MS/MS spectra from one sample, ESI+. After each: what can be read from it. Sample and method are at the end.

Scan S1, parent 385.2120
103.052 5
107.048 7
121.066 40 C8H9O+
149.060 50 C9H9O2+
150.062 7
180.101 7
220.133 100 C13H18NO2+
221.137 13
237.159 53 C13H21N2O2+
301.152 9
Ion formula C22H29N2O4+; adduct and structure open. It comes off at 2.2 min.

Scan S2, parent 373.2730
131.087 34
133.101 44 C10H13+
145.100 43
147.114 31
157.101 34 C12H13+
159.116 54 C12H15+
187.148 29 C14H19+
199.149 100 C15H19+
213.164 42 C16H21+
355.262 78 C24H35O2+ (loss of H2O)
Ion formula C24H37O3+; adduct and structure open. Class: Steroids and steroid derivatives. It comes off at 2.2 min.

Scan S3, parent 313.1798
155.086 20 C12H11+
168.093 20 C13H12+•
169.101 25 C13H13+
173.095 29
187.111 29
195.118 19 C15H15+
211.112 100 C15H15O+
212.115 26
225.129 21 C16H17O+ (loss of C4H8O2)
267.174 59 C19H23O+ (loss of CH2O2)
Level 3: related to the [M+H-H2O]+ ion of 9-hydroxy-1,4a-dimethyl-7-propan-2-yl-2,3,4,9,10,10a-hexahydrophenanthrene-1-carboxylic acid, CC(C)c1ccc2c(c1)C(O)CC1C(C)(C(=O)O)CCCC21C, with +O -H2 (+13.9793 Da). Ion formula C20H25O3+. The scaffold is a hypothesis. It comes off at 2.2 min.

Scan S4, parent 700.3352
180.102 75 C10H14NO2+
243.148 15
285.091 12
285.159 28
287.106 60
303.170 41
410.173 100
411.176 20
451.176 11 C26H27O7+
575.250 29
C35H50N5O8S+; most likely C35H49N5O8S as [M+H]+. No structure assigned. Class: Tetrapyrroles and derivatives. It comes off at 2.3 min.
Structure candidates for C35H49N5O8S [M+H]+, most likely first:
  CCC1=C(C)C(Cc2[nH]c(Cc3[nH]c(CC4NC(=O)C(C)=C4CC)c(C)c3CCC(=O)O)c(CCC(=O)NCCS(=O)(=O)O)c2C)NC1=O (in silico) (6%)
  CCC1=C(C)C(Cc2[nH]c(Cc3[nH]c(CC4NC(=O)C(C)=C4CC)c(C)c3CCC(=O)NCCS(=O)(=O)O)c(CCC(=O)O)c2C)NC1=O (in silico) (5%)
  other (89%)

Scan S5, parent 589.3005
180.103 21 C10H14NO2+
299.137 20
343.166 100 C19H23N2O4+
344.171 20
348.206 19 C22H26N3O+
406.212 18 C24H28N3O3+
421.234 15 C22H33N2O6+
464.216 74 C26H30N3O5+
465.223 50
466.231 45
C33H41N4O6+; most likely C33H40N4O6 as [M+H]+. No structure assigned. Class: Tetrapyrroles and derivatives. It comes off at 2.4 min.
Structure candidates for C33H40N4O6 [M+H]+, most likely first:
  C=CC1=C(C)C(CC2=NC(=Cc3[nH]c(CC4NC(=O)C(C)=C4CC)c(C)c3CCC(=O)O)C(CCC(=O)O)=C2C)NC1=O (50%)
  other (50%)

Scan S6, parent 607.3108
148.076 36 C9H10NO+
166.087 100 C9H12NO2+
180.103 70 C10H14NO2+
273.159 13 C16H21N2O2+
291.170 28 C16H23N2O3+
301.154 21 C17H21N2O3+
303.171 15 C17H23N2O3+
343.166 19 C19H23N2O4+
347.160 13 C18H23N2O5+
359.160 21 C19H23N2O5+
C33H43N4O7+; most likely C33H42N4O7 as [M+H]+. No structure assigned. Class: Tetrapyrroles and derivatives. It comes off at 2.4 min.

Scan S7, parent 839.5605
355.263 13
373.274 12
374.276 5
429.260 51
430.263 16
431.276 100
432.278 36
433.279 10
447.263 6 C22H39O9+
449.286 5
Ion formula C48H80NaO10+; adduct and structure open. Class: Steroids and steroid derivatives. It comes off at 2.5 min.

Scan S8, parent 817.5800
159.118 7 C12H15+
337.252 13 C24H33O+
353.247 13 C24H33O2+
355.263 100 C24H35O2+
356.267 22
371.258 12 C24H35O3+
373.274 55 C24H37O3+
374.276 15
389.268 8 C24H37O4+
391.283 8 C24H39O4+
Ion formula C48H81O10+; adduct and structure open. Class: Steroids and steroid derivatives. It comes off at 2.6 min.

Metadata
Source: Mus musculus
MS platform: impact
Material: feces
Genotype: ApoE knockout
Project: ApoE-Knockout Mice Hypoxia Antibiotics
MassIVE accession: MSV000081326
